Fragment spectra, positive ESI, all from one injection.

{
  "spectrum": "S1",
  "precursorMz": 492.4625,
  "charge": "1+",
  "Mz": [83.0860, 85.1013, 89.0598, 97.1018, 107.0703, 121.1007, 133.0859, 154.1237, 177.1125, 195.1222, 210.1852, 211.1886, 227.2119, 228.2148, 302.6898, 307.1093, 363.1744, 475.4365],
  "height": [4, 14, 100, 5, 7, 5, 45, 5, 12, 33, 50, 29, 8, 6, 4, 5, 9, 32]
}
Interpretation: Ion formula C28H62NO5+; adduct and structure open. RT = 695 s.
Peak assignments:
475.4365: C28H59O5+ loss of NH3
210.1852: C13H24NO+
195.1222: C8H19O5+
121.1007: C9H13+
107.0703: C4H11O3+
97.1018: C7H13+
85.1013: C6H13+

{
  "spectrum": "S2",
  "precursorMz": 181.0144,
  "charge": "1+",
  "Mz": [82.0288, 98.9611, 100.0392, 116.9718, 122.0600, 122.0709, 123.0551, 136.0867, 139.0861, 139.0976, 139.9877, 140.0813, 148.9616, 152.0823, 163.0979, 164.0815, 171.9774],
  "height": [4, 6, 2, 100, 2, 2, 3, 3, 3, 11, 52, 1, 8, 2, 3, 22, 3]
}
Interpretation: No annotation. RT = 722 s

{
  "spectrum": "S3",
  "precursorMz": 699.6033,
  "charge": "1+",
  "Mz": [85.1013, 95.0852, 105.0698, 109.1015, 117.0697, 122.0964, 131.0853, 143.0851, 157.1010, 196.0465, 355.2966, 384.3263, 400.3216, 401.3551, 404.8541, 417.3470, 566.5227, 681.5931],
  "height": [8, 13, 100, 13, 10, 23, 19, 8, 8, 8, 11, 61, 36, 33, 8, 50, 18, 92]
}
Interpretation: Tentative composition C44H79N2O4+. RT = 726 s.
Possible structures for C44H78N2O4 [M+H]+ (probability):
CCCCCCC(O)CC=CCCCCCCCC(=O)NCc1cccc(CNC(=O)CCCCCCCCCCC(O)CCCCCC)c1 (in silico) (15%)
not listed (85%)
Peak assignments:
681.5931: C44H77N2O3+ loss of H2O
417.3470: C26H45N2O2+
400.3216: C26H42NO2+
384.3263: C26H42NO+
157.1010: C12H13+
143.0851: C11H11+
131.0853: C10H11+
122.0964: C8H12N+
117.0697: C9H9+
109.1015: C8H13+
105.0698: C8H9+
95.0852: C7H11+
85.1013: C6H13+

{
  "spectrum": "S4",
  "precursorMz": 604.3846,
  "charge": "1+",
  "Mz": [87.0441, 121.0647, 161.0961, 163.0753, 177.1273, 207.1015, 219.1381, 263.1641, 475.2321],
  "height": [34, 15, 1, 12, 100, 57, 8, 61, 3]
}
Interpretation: Ion formula C34H54NO8+; adduct and structure open. Likely class: Benzene and substituted derivatives. RT = 735 s.
Peak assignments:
263.1641: C16H23O3+
219.1381: C14H19O2+
207.1015: C12H15O3+
177.1273: C12H17O+
163.0753: C10H11O2+
121.0647: C8H9O+
87.0441: C4H7O2+

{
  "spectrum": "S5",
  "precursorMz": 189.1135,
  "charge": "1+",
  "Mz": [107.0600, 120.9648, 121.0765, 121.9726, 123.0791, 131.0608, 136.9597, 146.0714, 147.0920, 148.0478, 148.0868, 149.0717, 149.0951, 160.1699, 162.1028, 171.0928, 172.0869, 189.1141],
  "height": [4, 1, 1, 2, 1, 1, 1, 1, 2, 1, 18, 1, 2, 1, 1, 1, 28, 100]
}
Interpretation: Ion formula C10H13N4+; adduct and structure open. RT = 741 s.
Peak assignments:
189.1141: C10H13N4+ (precursor)
172.0869: C10H10N3+ loss of NH3
162.1028: C9H12N3+ loss of HCN
148.0868: C8H10N3+ loss of C2H3N
147.0920: C9H11N2+ loss of CH2N2
107.0600: C6H7N2+ loss of C4H6N2

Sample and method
Acquired on: Q Exactive
Study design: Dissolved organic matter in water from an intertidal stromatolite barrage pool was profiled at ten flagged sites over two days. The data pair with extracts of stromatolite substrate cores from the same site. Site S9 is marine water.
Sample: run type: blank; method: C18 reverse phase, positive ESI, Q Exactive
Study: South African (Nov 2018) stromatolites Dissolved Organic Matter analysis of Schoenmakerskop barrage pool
